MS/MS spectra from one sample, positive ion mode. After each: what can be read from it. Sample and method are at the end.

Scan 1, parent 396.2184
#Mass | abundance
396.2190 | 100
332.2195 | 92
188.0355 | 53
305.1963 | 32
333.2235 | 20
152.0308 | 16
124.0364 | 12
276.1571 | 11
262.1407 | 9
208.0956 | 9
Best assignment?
Ion C19H35NNaO4S+, likely [M+Na]+ of C19H35NO4S; structure open. Class: Carboxylic acids and derivatives. Estimated probability 0.94. It comes off at 6.5 min.
Peak assignments: 124.0364 = C4H7NNaO2+; 152.0308 = C5H7NNaO3+; 188.0355 = C5H11NNaO3S+; 208.0956 = C11H14NO3+; 262.1407 = C13H21NNaO3+; 276.1571 = C14H23NNaO3+; 332.2195 = C18H31NNaO3+; 396.2190 = C19H35NNaO4S+ (precursor)

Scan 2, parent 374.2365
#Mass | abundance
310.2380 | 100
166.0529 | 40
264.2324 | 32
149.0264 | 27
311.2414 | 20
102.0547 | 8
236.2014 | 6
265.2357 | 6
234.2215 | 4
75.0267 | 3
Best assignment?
Composition C19H36NO4S+; not identified further. Class: Carboxylic acids and derivatives. Estimated probability 0.99. It comes off at 6.5 min.
Peak assignments: 102.0547 = C4H8NO2+; 149.0264 = C5H9O3S+; 166.0529 = C5H12NO3S+; 234.2215 = C16H28N+; 236.2014 = C15H26NO+; 264.2324 = C17H30NO+; 310.2380 = C18H32NO3+

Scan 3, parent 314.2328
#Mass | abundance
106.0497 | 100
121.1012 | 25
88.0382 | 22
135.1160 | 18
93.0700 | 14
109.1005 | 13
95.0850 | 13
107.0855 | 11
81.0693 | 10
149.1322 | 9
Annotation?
Composition C17H32NO4+; not identified further. Class: Carboxylic acids and derivatives. Estimated probability 1.00. It comes off at 6.6 min.
Peak assignments: 81.0693 = C6H9+; 88.0382 = C3H6NO2+; 93.0700 = C7H9+; 95.0850 = C7H11+; 106.0497 = C3H8NO3+; 107.0855 = C8H11+; 109.1005 = C8H13+; 121.1012 = C9H13+; 135.1160 = C10H15+; 149.1322 = C11H17+

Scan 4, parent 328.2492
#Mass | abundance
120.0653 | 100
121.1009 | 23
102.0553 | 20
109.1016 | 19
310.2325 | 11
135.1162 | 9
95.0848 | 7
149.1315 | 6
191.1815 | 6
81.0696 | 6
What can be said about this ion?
Composition C18H34NO4+; not identified further. Class: Carboxylic acids and derivatives. Estimated probability 0.99. It comes off at 6.6 min.
Peak assignments: 81.0696 = C6H9+; 95.0848 = C7H11+; 102.0553 = C4H8NO2+; 109.1016 = C8H13+; 120.0653 = C4H10NO3+; 121.1009 = C9H13+; 135.1162 = C10H15+; 149.1315 = C11H17+

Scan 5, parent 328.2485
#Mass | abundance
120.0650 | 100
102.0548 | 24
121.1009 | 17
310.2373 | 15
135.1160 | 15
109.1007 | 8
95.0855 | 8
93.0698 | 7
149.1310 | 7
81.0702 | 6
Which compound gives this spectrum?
Composition C18H34NO4+; not identified further. Class: Carboxylic acids and derivatives. Estimated probability 0.99. It comes off at 6.6 min.
Peak assignments: 81.0702 = C6H9+; 93.0698 = C7H9+; 95.0855 = C7H11+; 102.0548 = C4H8NO2+; 109.1007 = C8H13+; 120.0650 = C4H10NO3+; 121.1009 = C9H13+; 135.1160 = C10H15+; 310.2373 = C18H32NO3+

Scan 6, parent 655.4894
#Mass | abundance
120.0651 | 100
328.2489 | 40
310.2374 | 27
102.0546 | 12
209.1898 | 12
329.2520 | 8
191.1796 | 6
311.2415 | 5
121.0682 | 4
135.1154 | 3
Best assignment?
Composition C36H67N2O8+; not identified further. Class: Carboxylic acids and derivatives. Estimated probability 0.98. It comes off at 6.7 min.
Peak assignments: 102.0546 = C4H8NO2+; 120.0651 = C4H10NO3+; 191.1796 = C14H23+; 209.1898 = C14H25O+; 310.2374 = C18H32NO3+; 328.2489 = C18H34NO4+

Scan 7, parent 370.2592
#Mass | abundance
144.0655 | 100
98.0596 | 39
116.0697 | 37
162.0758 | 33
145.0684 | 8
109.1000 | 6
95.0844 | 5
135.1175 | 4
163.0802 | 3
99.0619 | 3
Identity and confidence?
Composition C20H36NO5+; not identified further. Estimated probability 0.99. It comes off at 6.7 min.
Peak assignments: 95.0844 = C7H11+; 98.0596 = C5H8NO+; 109.1000 = C8H13+; 116.0697 = C5H10NO2+; 144.0655 = C6H10NO3+; 162.0758 = C6H12NO4+

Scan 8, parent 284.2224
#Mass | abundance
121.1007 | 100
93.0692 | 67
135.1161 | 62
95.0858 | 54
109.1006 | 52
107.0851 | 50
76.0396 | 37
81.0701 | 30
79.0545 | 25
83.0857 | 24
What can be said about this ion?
Composition C16H30NO3+; not identified further. Class: Carboxylic acids and derivatives. Estimated probability 0.99. It comes off at 6.9 min.
Peak assignments: 76.0396 = C2H6NO2+; 79.0545 = C6H7+; 81.0701 = C6H9+; 83.0857 = C6H11+; 93.0692 = C7H9+; 95.0858 = C7H11+; 107.0851 = C8H11+; 109.1006 = C8H13+; 121.1007 = C9H13+; 135.1161 = C10H15+

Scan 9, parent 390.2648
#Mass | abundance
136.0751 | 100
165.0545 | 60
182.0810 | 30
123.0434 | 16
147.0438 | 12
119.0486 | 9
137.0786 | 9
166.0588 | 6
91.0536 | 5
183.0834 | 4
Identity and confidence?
Composition C23H36NO4+; not identified further. Class: Carboxylic acids and derivatives. Estimated probability 1.00. It comes off at 7.1 min.
Peak assignments: 91.0536 = C7H7+; 119.0486 = C8H7O+; 136.0751 = C8H10NO+; 147.0438 = C9H7O2+; 165.0545 = C9H9O3+; 182.0810 = C9H12NO3+

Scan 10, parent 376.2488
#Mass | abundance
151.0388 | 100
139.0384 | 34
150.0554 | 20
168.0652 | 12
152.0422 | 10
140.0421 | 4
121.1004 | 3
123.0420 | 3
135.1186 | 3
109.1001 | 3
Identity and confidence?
Composition C22H34NO4+; not identified further. Estimated probability 0.97. It comes off at 7.3 min.
Peak assignments: 139.0384 = C7H7O3+; 150.0554 = C8H8NO2+; 151.0388 = C8H7O3+; 168.0652 = C8H10NO3+

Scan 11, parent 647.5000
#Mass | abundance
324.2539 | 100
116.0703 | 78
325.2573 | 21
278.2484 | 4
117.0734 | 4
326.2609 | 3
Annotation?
Composition C38H67N2O6+; not identified further. Class: Carboxylic acids and derivatives. Estimated probability 0.98. It comes off at 7.5 min.
Peak assignments: 116.0703 = C5H10NO2+; 278.2484 = C18H32NO+; 324.2539 = C19H34NO3+

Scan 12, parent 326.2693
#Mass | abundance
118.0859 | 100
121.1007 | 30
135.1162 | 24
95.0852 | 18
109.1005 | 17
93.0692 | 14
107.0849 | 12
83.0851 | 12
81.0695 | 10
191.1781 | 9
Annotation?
Composition C19H36NO3+; not identified further. Class: Carboxylic acids and derivatives. Estimated probability 1.00. It comes off at 7.6 min.
Peak assignments: 81.0695 = C6H9+; 83.0851 = C6H11+; 93.0692 = C7H9+; 95.0852 = C7H11+; 107.0849 = C8H11+; 109.1005 = C8H13+; 118.0859 = C5H12NO2+; 121.1007 = C9H13+; 135.1162 = C10H15+; 191.1781 = C14H23+

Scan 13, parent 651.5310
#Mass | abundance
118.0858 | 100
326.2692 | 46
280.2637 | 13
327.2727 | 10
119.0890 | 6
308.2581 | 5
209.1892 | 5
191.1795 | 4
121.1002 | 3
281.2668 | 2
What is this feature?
Composition C38H71N2O6+; not identified further. Estimated probability 0.98. It comes off at 7.6 min.
Peak assignments: 118.0858 = C5H12NO2+; 191.1795 = C14H23+; 209.1892 = C14H25O+; 280.2637 = C18H34NO+; 308.2581 = C19H34NO2+; 326.2692 = C19H36NO3+

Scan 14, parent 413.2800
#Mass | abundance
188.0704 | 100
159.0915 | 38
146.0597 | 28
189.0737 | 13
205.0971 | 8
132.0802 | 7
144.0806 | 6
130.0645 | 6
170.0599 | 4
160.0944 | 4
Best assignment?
Composition C25H37N2O3+; not identified further. Estimated probability 0.98. It comes off at 7.6 min.
Peak assignments: 130.0645 = C9H8N+; 132.0802 = C9H10N+; 144.0806 = C10H10N+; 146.0597 = C9H8NO+; 159.0915 = C10H11N2+; 170.0599 = C11H8NO+; 188.0704 = C11H10NO2+; 205.0971 = C11H13N2O2+

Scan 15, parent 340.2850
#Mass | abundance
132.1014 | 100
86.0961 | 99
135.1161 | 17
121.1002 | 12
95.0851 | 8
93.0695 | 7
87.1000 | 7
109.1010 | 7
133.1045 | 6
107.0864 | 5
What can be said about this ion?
Composition C20H38NO3+; not identified further. Class: Carboxylic acids and derivatives. Possibly formed in the source. Estimated probability 1.00. It comes off at 7.8 min.
Peak assignments: 86.0961 = C5H12N+; 93.0695 = C7H9+; 95.0851 = C7H11+; 109.1010 = C8H13+; 121.1002 = C9H13+; 132.1014 = C6H14NO2+; 135.1161 = C10H15+

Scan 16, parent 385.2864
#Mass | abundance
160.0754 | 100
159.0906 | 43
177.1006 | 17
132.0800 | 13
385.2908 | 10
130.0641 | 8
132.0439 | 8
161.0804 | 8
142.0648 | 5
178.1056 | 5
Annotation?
Ion C24H37N2O2+, likely [M+H]+ of C24H36N2O2; structure open. Estimated probability 0.95. It comes off at 7.9 min.
Peak assignments: 130.0641 = C9H8N+; 132.0439 = C8H6NO+; 132.0800 = C9H10N+; 142.0648 = C10H8N+; 159.0906 = C10H11N2+; 160.0754 = C10H10NO+

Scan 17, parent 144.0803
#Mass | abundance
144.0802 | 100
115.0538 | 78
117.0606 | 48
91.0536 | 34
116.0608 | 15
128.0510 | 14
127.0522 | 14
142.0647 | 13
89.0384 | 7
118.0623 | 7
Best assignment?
Composition C10H10N+; not identified further. Class: Indoles and derivatives. Estimated probability 1.00. It comes off at 8.2 min.
Peak assignments: 89.0384 = C7H5+; 91.0536 = C7H7+; 115.0538 = C9H7+; 116.0608 = C9H8+•; 144.0802 = C10H10N+ (precursor)

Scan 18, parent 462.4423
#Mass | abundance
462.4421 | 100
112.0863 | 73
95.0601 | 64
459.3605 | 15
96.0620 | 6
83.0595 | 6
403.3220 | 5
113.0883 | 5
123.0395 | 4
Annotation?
Ion C29H56N3O+, likely [M+H]+ of C29H55N3O; structure open. Estimated probability 0.98. It comes off at 8.6 min.
Possible structures for C29H55N3O [M+H]+ (probability): histamine-C24:0, CCCCCCCCCCCCCCCCCCCCCCCC(=O)NCCc1ncc[nH]1 0.17; something else 0.83
Peak assignments: 83.0595 = C4H7N2+; 95.0601 = C5H7N2+; 112.0863 = C5H10N3+; 462.4421 = C29H56N3O+ (precursor)

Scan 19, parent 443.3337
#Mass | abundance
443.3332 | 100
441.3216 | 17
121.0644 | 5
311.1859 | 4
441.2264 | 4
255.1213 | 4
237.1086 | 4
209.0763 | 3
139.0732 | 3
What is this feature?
No confident match or formula. It comes off at 9.1 min.

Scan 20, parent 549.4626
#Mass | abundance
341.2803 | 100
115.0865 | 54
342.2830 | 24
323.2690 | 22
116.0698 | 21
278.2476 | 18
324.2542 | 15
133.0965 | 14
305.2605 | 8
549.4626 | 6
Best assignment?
Composition C33H61N2O4+; not identified further. Class: Carboxylic acids and derivatives. Estimated probability 0.92. It comes off at 9.1 min.
Peak assignments: 115.0865 = C5H11N2O+; 116.0698 = C5H10NO2+; 133.0965 = C5H13N2O2+; 278.2476 = C18H32NO+; 323.2690 = C19H35N2O2+; 341.2803 = C19H37N2O3+; 549.4626 = C33H61N2O4+ (precursor)

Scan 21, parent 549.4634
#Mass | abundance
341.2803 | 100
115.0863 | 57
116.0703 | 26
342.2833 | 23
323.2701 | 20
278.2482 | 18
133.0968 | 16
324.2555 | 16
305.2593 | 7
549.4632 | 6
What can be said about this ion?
Composition C33H61N2O4+; not identified further. Class: Carboxylic acids and derivatives. Estimated probability 0.92. It comes off at 9.2 min.
Peak assignments: 115.0863 = C5H11N2O+; 116.0703 = C5H10NO2+; 133.0968 = C5H13N2O2+; 278.2482 = C18H32NO+; 305.2593 = C19H33N2O+; 341.2803 = C19H37N2O3+; 549.4632 = C33H61N2O4+ (precursor)

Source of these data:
MS platform: maXis
Preparation in this study: Fatty acids chemically coupled to amines; crude mixtures analysed by LC-MS/MS on a Bruker maXis Q-ToF in positive mode, Kinetex polar C18 column, water/acetonitrile with 0.1% formic acid gradient.
Sample: method: LC-MS/MS positive mode, maXis Q-ToF; material: synthetic N-acyl amide mixture from C14:1 fatty acid; run type: standard
Title: Synthetic mixtures of acyl amides
